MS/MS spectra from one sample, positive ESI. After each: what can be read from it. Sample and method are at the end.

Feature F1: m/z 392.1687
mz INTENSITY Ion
70.0655 25 C4H8N+
72.0811 50 C4H10N+
84.0446 41 C4H6NO+
84.0810 100 C5H10N+
85.0284 19 C4H5O2+
101.0597 27 C5H9O2+
102.0550 30 C4H8NO2+
118.0863 86 C5H12NO2+
126.0551 32 C6H8NO2+
128.0707 58 C6H10NO2+
130.0500 23 C5H8NO3+
130.0863 60 C6H12NO2+
138.0551 60 C7H8NO2+
147.1126 22 C6H15N2O2+
148.0605 19 C5H10NO4+
149.0233 71 C8H5O3+
170.0815 17 C8H12NO3+
187.1076 19 C8H15N2O3+
213.1228 18 C10H17N2O3+
338.1354 22 C15H20N3O6+
356.1465 18 C15H22N3O7+
374.1526 19
Interpretation: Ion C15H26N3O9+, likely [M+H]+ of C15H25N3O9; structure open. Class: Carboxylic acids and derivatives. RT 0.3 min.

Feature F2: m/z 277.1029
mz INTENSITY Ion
70.0655 21 C4H8N+
72.0811 15 C4H10N+
84.0446 26 C4H6NO+
84.0809 76 C5H10N+
85.0286 11 C4H5O2+
98.0601 14 C5H8NO+
116.0706 12 C5H10NO2+
126.0551 31 C6H8NO2+
128.0707 11 C6H10NO2+
130.0500 19 C5H8NO3+
130.0864 29 C6H12NO2+
138.0550 100 C7H8NO2+
144.0656 31 C6H10NO3+
168.0656 18 C8H10NO3+
172.0608 12 C7H10NO4+
186.0762 11 C8H12NO4+
214.0715 11 C9H12NO5+
214.1075 13
231.1339 16
232.1186 15
259.0923 13 C10H15N2O6+
277.1044 19 C10H17N2O7+ (precursor)
Interpretation: Ion C10H17N2O7+, likely [M+H]+ of C10H16N2O7; structure open. RT 0.4 min.
Possible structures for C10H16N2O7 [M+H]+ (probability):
- 0.09 .gamma.-Glutamyl-L-glutamic Acid, NC(CCC(=O)NC(CCC(=O)O)C(=O)O)C(=O)O
- 0.03 Glu-glu, NC(CCC(=O)O)C(=O)NC(CCC(=O)O)C(=O)O
- 0.88 not listed

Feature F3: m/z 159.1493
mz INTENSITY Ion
57.0340 5 C3H5O+
60.0812 6 C3H10N+
69.0702 5 C5H9+
72.0811 7 C4H10N+
84.0809 5 C5H10N+
86.0602 18 C4H8NO+
86.0965 100 C5H12N+
87.0998 6
98.0601 13
99.0553 12
100.0757 4 C5H10NO+
101.0598 17
103.1230 5 C5H15N2+
113.9637 12
114.0550 8
114.1278 37 C7H16N+
125.0025 10
131.9742 4
142.0863 16
142.1227 61 C8H16NO+
143.1262 7
159.1493 50 C8H19N2O+ (precursor)
Interpretation: Putatively C3:0 Cadaverine (C8H18N2O, [M+H]+): CCC(=O)NCCCCCN. RT 0.4 min.

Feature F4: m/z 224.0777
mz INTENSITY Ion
80.0497 4
108.0444 27 C6H6NO+
109.0478 2
160.0395 4
162.0550 4
165.0546 3
178.0497 11 C7H6N4O2+•
178.0724 100 C7H8N5O+
179.0541 2
179.0754 8
195.0768 2
206.0452 13
224.0776 28 C8H10N5O3+ (precursor)
Interpretation: Ion C8H10N5O3+, likely [M+H]+ of C8H9N5O3; structure open. RT 0.4 min.
Possible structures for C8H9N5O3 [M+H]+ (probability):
- 0.43 2-[(6-oxo-1,7-dihydropurin-2-yl)amino]propanoic acid, CC(Nc1nc2nc[nH]c2c(=O)[nH]1)C(=O)O
- 0.24 N2-Carboxyethyl-guanine, O=C(O)CCNc1nc2nc[nH]c2c(=O)[nH]1
- 0.33 not listed

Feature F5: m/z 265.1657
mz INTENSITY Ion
60.0561 11
72.0560 28
73.0636 4
74.0240 6 C2H4NO2+
91.0542 3 C7H7+
105.0699 4 C8H9+
117.0698 5 C9H9+
132.0935 3
133.1013 9
143.0856 4 C11H11+
160.1121 5 C11H14N+
174.1151 4
175.1230 5 C11H15N2+
176.1175 4 C10H14N3+
191.1416 16 C11H17N3+•
192.1492 8 C11H18N3+
204.1496 4 C12H18N3+
206.1175 3 C12H16NO2+
220.1446 39 C12H18N3O+
221.1479 6
248.1393 9 C13H18N3O2+
265.1656 100 C13H21N4O2+ (precursor)
Interpretation: The ion is C13H21N4O2+. RT 0.5 min.

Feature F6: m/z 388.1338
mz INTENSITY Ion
70.0655 14 C4H8N+
72.0811 10 C4H10N+
84.0446 57 C4H6NO+
84.0809 16 C5H10N+
86.0965 8 C5H12N+
102.0550 43 C4H8NO2+
116.0706 16 C5H10NO2+
127.0323 6
129.1023 7 C6H13N2O+
130.0500 100 C5H8NO3+
147.0765 10 C5H11N2O3+
150.0553 6 C8H8NO2+
168.0656 25 C8H10NO3+
195.0765 13 C9H11N2O3+
196.0607 14 C9H10NO4+
213.0869 17 C9H13N2O4+
214.0710 11 C9H12NO5+
241.0818 27 C10H13N2O5+
259.0923 47 C10H15N2O6+
342.1304 12 C14H20N3O7+
345.1383 8
388.1283 6
Interpretation: The ion is C15H22N3O9+. Class: Carboxylic acids and derivatives. RT 0.5 min.

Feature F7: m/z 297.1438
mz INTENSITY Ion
70.0654 9 C4H8N+
72.0810 4 C4H10N+
84.0810 21 C5H10N+
86.0965 7 C5H12N+
110.0715 3
116.0706 4 C5H10NO2+
120.0805 3 C8H10N+
126.0550 8 C6H8NO2+
130.0864 7 C6H12NO2+
136.0757 7 C8H10NO+
152.0567 6
165.0548 3 C9H9O3+
166.0611 4
182.0813 4 C9H12NO3+
192.1018 40 C11H14NO2+
193.1063 6
194.1173 6 C11H16NO2+
197.0900 3
210.1123 8 C11H16NO3+
255.1335 10 C12H19N2O4+
279.1324 4 C14H19N2O4+
297.1439 100 C14H21N2O5+ (precursor)
Interpretation: Tentative composition C14H21N2O5+. RT 0.5 min.

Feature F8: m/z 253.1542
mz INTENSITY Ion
70.0655 99 C4H8N+
72.0811 74 C4H10N+
84.0809 50 C5H10N+
86.0965 22 C5H12N+
88.0758 14 C4H10NO+
104.1071 19 C5H14NO+
107.0491 18 C7H7O+
120.0807 16 C8H10N+
121.0647 26 C8H9O+
123.0441 29 C7H7O2+
137.0458 16
138.0184 19 C6H4NO3+
153.0999 25
165.0548 37 C9H9O3+
174.0527 18
206.1174 45 C12H16NO2+
235.1441 37 C13H19N2O2+
236.0664 25
236.0913 18
236.1279 94 C13H18NO3+
237.1307 16
253.1546 100 C13H21N2O3+ (precursor)
Interpretation: The ion is C13H21N2O3+. RT 0.5 min.

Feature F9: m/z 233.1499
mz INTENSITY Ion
56.0500 9 C3H6N+
70.0655 10
72.0811 4
74.0603 100 C3H8NO+
75.0636 3
84.0446 5 C4H6NO+
84.0809 11 C5H10N+
85.0286 32
86.0966 29 C5H12N+
101.0710 5 C4H9N2O+
121.0647 5
132.0114 13
132.1019 32 C6H14NO2+
146.0272 5
173.0810 4
178.0170 3
187.0867 3
187.1441 25 C9H19N2O2+
188.0736 3
198.0760 4
215.1396 6 C10H19N2O3+
233.1500 14 C10H21N2O4+ (precursor)
Interpretation: Formula C10H20N2O4, ion [M+H]+. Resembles Threonylleucine (CC(C)CC(NC(=O)C(N)C(C)O)C(=O)O) but not peak for peak; possibly an isomer. Ambiguous: Thr-Ile (CCC(C)C(NC(=O)C(N)C(C)O)C(=O)O) fits too. (Carboxylic acids and derivatives). RT 0.6 min.

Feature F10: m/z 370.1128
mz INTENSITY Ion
70.0655 70 C4H8N+
72.0811 24 C4H10N+
74.0604 8 C3H8NO+
84.0445 10 C4H6NO+
84.0810 63 C5H10N+
86.0965 26 C5H12N+
110.0709 11
116.0707 31 C5H10NO2+
129.0543 7 C6H9O3+
129.1019 8
130.0858 23 C6H12NO2+
132.0760 8
136.0757 7 C8H10NO+
162.0550 100 C9H8NO2+
163.0592 9
178.0724 6 C6H12NO5+
190.0497 23 C10H8NO3+
194.0817 6 C10H12NO3+
208.0611 20 C10H10NO4+
208.0814 8 C7H14NO6+
224.1039 7
353.1282 11
Interpretation: Ion C16H20NO9+, likely [M+H]+ of C16H19NO9; structure open. RT 0.7 min.
Possible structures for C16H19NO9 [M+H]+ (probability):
- 0.10 7-hydroxy-2-oxindole-3-acetic acid beta-glucoside, O=C(O)CC1C(=O)Nc2c(OC3OC(CO)C(O)C(O)C3O)cccc21
- 0.90 not listed

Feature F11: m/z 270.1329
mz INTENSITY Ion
67.0545 3 C5H7+
70.0655 4 C4H8N+
72.0810 2 C4H10N+
84.0808 4 C5H10N+
85.0649 11 C5H9O+
86.0964 2 C5H12N+
112.0759 1 C6H10NO+
116.0706 1 C5H10NO2+
125.0469 2
127.0391 1 C6H7O3+
128.1071 4 C7H14NO+
140.0706 28 C7H10NO2+
141.0734 2
148.1121 2 C10H14N+
170.0440 2 C7H8NO4+
206.1175 2 C12H16NO2+
207.1218 2
211.1436 2
224.1281 27 C12H18NO3+
225.1319 3
253.1172 2
270.1332 100 C13H20NO5+ (precursor)
Interpretation: Ion C13H20NO5+, likely [M+H]+ of C13H19NO5; structure open. RT 0.7 min.

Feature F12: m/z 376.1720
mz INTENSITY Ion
70.0654 44 C4H8N+
72.0811 25 C4H10N+
84.0444 11 C4H6NO+
84.0810 55 C5H10N+
86.0966 100 C5H12N+
88.0396 7 C3H6NO2+
102.0548 6 C4H8NO2+
107.0490 6 C7H7O+
110.0713 8 C5H8N3+
114.0666 6 C4H8N3O+
116.0705 33 C5H10NO2+
126.0225 7
128.0705 7 C6H10NO2+
130.0499 7 C5H8NO3+
130.0860 23 C6H12NO2+
133.0615 9 C4H9N2O3+
148.0605 10 C5H10NO4+
201.1235 69 C9H17N2O3+
202.1264 7
215.1405 9 C10H19N2O3+
229.1155 9
359.1646 7
Interpretation: Ion C15H26N3O8+, likely [M+H]+ of C15H25N3O8; structure open. RT 0.7 min.
Possible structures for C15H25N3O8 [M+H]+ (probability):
- 0.07 Asp-Ile-Glu, CCC(C)C(NC(=O)C(N)CC(=O)O)C(=O)NC(CCC(=O)O)C(=O)O
- 0.05 Asp-Leu-Glu, CC(C)CC(NC(=O)C(N)CC(=O)O)C(=O)NC(CCC(=O)O)C(=O)O
- 0.88 not listed

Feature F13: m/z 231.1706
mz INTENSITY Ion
55.0548 4 C4H7+
60.0813 3
70.0654 7 C4H8N+
72.0811 100 C4H10N+
73.0843 4
84.0810 4 C5H10N+
85.0285 35
86.0965 25 C5H12N+
100.0757 2
116.0709 4 C5H10NO2+
132.1018 9 C6H14NO2+
145.1337 3
173.0815 5
184.0971 2
185.1653 3 C10H21N2O+
186.0220 3
186.0914 2
208.9557 3
213.1598 3
214.0176 2
231.1704 6 C11H23N2O3+ (precursor)
Interpretation: Tentative: ValylIsoleucine (C11H22N2O3, [M+H]+), CCC(C)C(NC(=O)C(N)C(C)C)C(=O)O, or a close isomer. Class: Carboxylic acids and derivatives. RT 0.8 min.

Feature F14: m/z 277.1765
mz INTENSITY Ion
70.0655 27 C4H8N+
72.0811 35 C4H10N+
84.0810 38 C5H10N+
85.0284 8 C4H5O2+
86.0967 20 C5H12N+
100.0758 69 C5H10NO+
107.0493 9 C7H7O+
116.0704 8 C5H10NO2+
118.0863 100 C5H12NO2+
120.0807 9 C8H10N+
130.0863 10 C6H12NO2+
132.1019 6 C6H14NO2+
136.0761 7 C8H10NO+
168.1012 8 C9H14NO2+
186.1123 6 C9H16NO3+
213.9213 6
214.1076 26 C10H16NO4+
231.1139 19
232.1174 6
233.0590 11
235.1695 9
277.1779 36 C12H25N2O5+ (precursor)
Interpretation: Ion C12H25N2O5+, likely [M+H]+ of C12H24N2O5; structure open. Class: Carboxylic acids and derivatives. RT 0.8 min.

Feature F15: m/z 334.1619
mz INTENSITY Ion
60.0449 36 C2H6NO+
70.0291 10 C3H4NO+
70.0655 29 C4H8N+
72.0810 34 C4H10N+
84.0445 20 C4H6NO+
84.0812 39 C5H10N+
86.0966 100 C5H12N+
114.0659 12 C4H8N3O+
116.0703 21 C5H10NO2+
129.0660 23 C5H9N2O2+
130.0497 22 C5H8NO3+
130.0864 20 C6H12NO2+
132.1022 55 C6H14NO2+
157.0610 26 C6H9N2O3+
158.0818 10 C7H12NO3+
175.0723 49 C6H11N2O4+
175.0857 10 C10H11N2O+
197.1283 12 C10H17N2O2+
203.0663 39 C7H11N2O5+
219.1343 9 C9H19N2O4+
243.1338 24 C11H19N2O4+
270.1435 10 C12H20N3O4+
Interpretation: Ion C13H24N3O7+, likely [M+H]+ of C13H23N3O7; structure open. Class: Polypeptides. RT 0.8 min.

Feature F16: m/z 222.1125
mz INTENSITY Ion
58.0657 30 C3H8N+
84.0807 4 C5H10N+
90.9766 13
91.0542 9 C7H7+ benzyl/tropylium
119.0492 31 C8H7O+
120.0808 100 C8H10N+ phenylalanine immonium
135.0441 10 C8H7O2+
149.0597 4 C9H9O2+
163.0390 11 C9H7O3+
166.0864 60 C9H12NO2+
177.1025 19
178.1227 28 C11H16NO+
179.1261 4
222.1124 57 C12H16NO3+ (precursor)
Interpretation: C12H15NO3, [M+H]+, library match (level 2). SMILES O=C(CC)NC(Cc1ccccc1)C(=O)O. RT 0.9 min.

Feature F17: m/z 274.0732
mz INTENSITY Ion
70.0655 9 C4H8N+
72.0811 21 C4H10N+
84.0809 9 C5H10N+
86.0965 11 C5H12N+
88.0393 2
107.0491 7 C7H7O+
108.0114 5 C2H6NO2S+
115.0865 5
116.0706 12 C5H10NO2+
118.0863 5 C5H12NO2+
121.0648 87 C8H9O+
122.0684 6
126.0220 100 C2H8NO3S+
143.0816 4
149.0599 83 C9H9O2+
150.0642 10
187.1077 2
215.0518 2
232.9285 7
Interpretation: Ion C11H16NO5S+, likely [M+H]+ of C11H15NO5S; structure open. Class: Fatty Acyls. RT 0.9 min.
Possible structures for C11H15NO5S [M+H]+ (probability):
- 0.19 O=C(CCc1cccc(O)c1)NCCS(=O)(=O)O (in silico)
- 0.81 not listed

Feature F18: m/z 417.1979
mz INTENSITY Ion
70.0655 7 C4H8N+
72.0812 8 C4H10N+
84.0810 7 C5H10N+
86.0601 5 C4H8NO+
86.0966 100 C5H12N+
87.0999 7
116.0707 2
132.0656 61 C5H10NO3+
133.0695 2
145.0608 2
173.0558 9 C6H9N2O4+
241.1180 4 C11H17N2O4+
258.1450 11 C11H20N3O4+
286.1405 9 C12H20N3O5+
338.2801 4
Interpretation: Ion C17H29N4O8+, likely [M+H]+ of C17H28N4O8; structure open. Class: Carboxylic acids and derivatives. RT 1.0 min.
Possible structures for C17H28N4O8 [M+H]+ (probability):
- 0.15 CCC(C)C(NC(=O)C(CC(=O)O)NC(=O)CN)C(=O)N1CC(O)CC1C(=O)O (in silico)
- 0.04 CC(C)CC(NC(=O)C(CC(=O)O)NC(=O)CN)C(=O)N1CC(O)CC1C(=O)O (in silico)
- 0.81 not listed

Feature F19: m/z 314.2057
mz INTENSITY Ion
70.0654 12 C4H8N+
72.0812 9 C4H10N+
84.0811 14 C5H10N+
84.9597 3
86.0967 6 C5H12N+
95.0604 9 C5H7N2+
110.0713 40 C5H8N3+
112.0871 3 C5H10N3+
116.0706 12 C5H10NO2+
129.1023 6 C6H13N2O+
156.0770 18 C6H10N3O2+
209.0264 15
210.1127 3 C11H16NO3+
236.0920 7
253.1179 3
268.0964 12
268.1699 4
268.2019 27 C14H26N3O2+
278.1020 7
286.1077 6
292.0133 3
314.2068 100 C15H28N3O4+ (precursor)
Interpretation: The ion is C15H28N3O4+. RT 1.1 min.

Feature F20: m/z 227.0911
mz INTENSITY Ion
70.0654 8
84.0808 9
86.0966 4
90.9767 13
121.0649 3
123.0444 17 C7H7O2+
128.9509 4
135.0808 4
140.0708 7
149.0599 100 C9H9O2+
150.0631 9
163.0756 69 C10H11O2+
163.9406 4
164.0787 8
167.0706 4 C9H11O3+
180.1137 8
181.1454 4
184.9692 8
191.0701 42 C11H11O3+
203.9379 3
209.0809 7 C11H13O4+
210.0764 7
Interpretation: Ion C11H15O5+, likely [M+H]+ of C11H14O5; structure open. RT 1.2 min.
Possible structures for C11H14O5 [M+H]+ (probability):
- 0.13 4-Hydroxy-5-(3,5-dihydroxyphenyl)valeric acid, O=C(O)CCC(O)Cc1cc(O)cc(O)c1
- 0.03 O=C(O)CC(O)CCc1cc(O)cc(O)c1 (in silico)
- 0.84 not listed

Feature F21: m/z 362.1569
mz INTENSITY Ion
57.0704 9 C4H9+
70.0291 34 C3H4NO+
70.0656 13 C4H8N+
74.0240 5 C2H4NO2+
84.0808 9 C5H10N+
86.0966 100 C5H12N+
88.0395 38 C3H6NO2+
132.1022 45 C6H14NO2+
149.0233 11 C8H5O3+
156.0768 11 C6H10N3O2+
157.0609 10 C6H9N2O3+
158.0448 21 C6H8NO4+
185.0558 51 C7H9N2O4+
201.1236 50 C9H17N2O3+
203.0670 16 C7H11N2O5+
229.1196 8 C10H17N2O4+
231.0610 43 C8H11N2O6+
247.1290 37 C10H19N2O5+
280.1293 9 C13H18N3O4+
298.1392 29 C13H20N3O5+
316.1517 8 C13H22N3O6+
362.1588 11 C14H24N3O8+ (precursor)
Interpretation: Ion C14H24N3O8+, likely [M+H]+ of C14H23N3O8; structure open. RT 1.2 min.
Possible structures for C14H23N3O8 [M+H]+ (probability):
- 0.12 Asp-Asp-Ile, CCC(C)C(NC(=O)C(CC(=O)O)NC(=O)C(N)CC(=O)O)C(=O)O
- 0.11 Asp-Asp-Leu, CC(C)CC(NC(=O)C(CC(=O)O)NC(=O)C(N)CC(=O)O)C(=O)O
- 0.77 not listed

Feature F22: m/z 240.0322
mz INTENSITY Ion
55.0547 1 C4H7+
70.0655 6
82.0655 1
84.0809 4
86.0964 3
89.0598 2
110.0713 1
120.0806 1 C8H10N+
135.0802 1
156.0762 1
161.0473 3 C9H7NO2+•
164.0167 11 C8H6NOS+
165.0186 12 C8H5O4+
166.0211 1
176.0345 2 C9H6NO3+
181.0860 2
194.0276 1 C9H8NO2S+
194.9449 1
205.0862 1
222.0226 3 C10H8NO3S+
223.0953 2
240.0326 100 C10H10NO4S+ (precursor)
Interpretation: Tentative composition C10H10NO4S+. RT 1.5 min.

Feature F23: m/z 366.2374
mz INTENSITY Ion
70.0654 5 C4H8N+
72.0446 2
72.0811 10 C4H10N+
84.0810 9 C5H10N+
86.0966 7 C5H12N+
100.0757 100 C5H10NO+
101.0790 7
102.0550 2
116.0706 3
130.0860 2
137.0598 5 C8H9O2+
171.1493 2
179.0704 2
236.1283 3
250.1437 12 C14H20NO3+
251.1477 2
267.1708 2
281.1501 3
349.2124 5 C19H29N2O4+
366.2393 80 C19H32N3O4+ (precursor)
Interpretation: Ion C19H32N3O4+, likely [M+H]+ of C19H31N3O4; structure open. Class: Phenols. RT 1.5 min.
Possible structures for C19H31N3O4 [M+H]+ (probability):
- 0.19 COc1cc(CCC(=O)NCCCCNCCCNC(C)=O)ccc1O (in silico)
- 0.81 not listed

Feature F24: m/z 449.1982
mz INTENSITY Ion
70.0655 13 C4H8N+
72.0811 6 C4H10N+
84.0810 7 C5H10N+
86.0604 2 C4H8NO+
86.0966 6 C5H12N+
114.0662 2 C4H8N3O+
116.0706 8 C5H10NO2+
138.0529 6 C5H9NNaO2+
189.0872 3 C7H13N2O4+
209.0898 3 C8H14N2NaO3+
211.0692 2 C7H12N2NaO4+
235.1057 12 C10H16N2NaO3+
237.0850 5 C9H14N2NaO4+
239.1002 5
255.0955 7
308.1208 11 C12H19N3NaO5+
336.1528 11 C14H23N3NaO5+
352.1489 15
353.1481 2
405.1737 8 C17H26N4NaO6+
431.1883 3 C19H28N4NaO6+
449.1999 100 C19H30N4NaO7+ (precursor)
Interpretation: Ion C19H30N4NaO7+, likely [M+Na]+ of C19H30N4O7; structure open. RT 1.5 min.

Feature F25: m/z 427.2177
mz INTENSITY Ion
70.0655 100 C4H8N+
72.0811 32 C4H10N+
74.0604 13 C3H8NO+
84.0443 3
84.0809 15 C5H10N+
86.0966 13 C5H12N+
110.0714 16 C5H8N3+
114.0910 6 C6H12NO+
116.0706 35 C5H10NO2+
127.0389 3
127.0867 32 C6H11N2O+
129.1024 5 C6H13N2O+
132.0659 4 C5H10NO3+
155.0814 31 C7H11N2O2+
156.0756 4
173.0920 6 C7H13N2O3+
213.1235 74 C10H17N2O3+
214.1270 12
229.1192 17 C10H17N2O4+
266.1508 4
286.1395 14 C12H20N3O5+
294.1455 3
Interpretation: Ion C19H31N4O7+, likely [M+H]+ of C19H30N4O7; structure open. Class: Polypeptides. RT 1.6 min.
Possible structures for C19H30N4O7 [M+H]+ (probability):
- 0.20 CC(=O)NC(C)C(=O)NC(C(=O)N1CCCC1C(=O)N1CCCC1C(=O)O)C(C)O (in silico)
- 0.80 not listed

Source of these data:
Organism or sample type: Mus musculus
Mass spectrometer: Q Exactive
Preparation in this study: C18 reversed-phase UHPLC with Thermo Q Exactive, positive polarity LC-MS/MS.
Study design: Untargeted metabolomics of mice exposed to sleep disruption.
Sample metadata: strain: C57BL/6N; treatment: sleep disruption (group not specified); method: C18 reversed-phase UHPLC, positive mode, Q Exactive
Data set: ONR MouseStudy
Keywords: Sleep disruption
Accession: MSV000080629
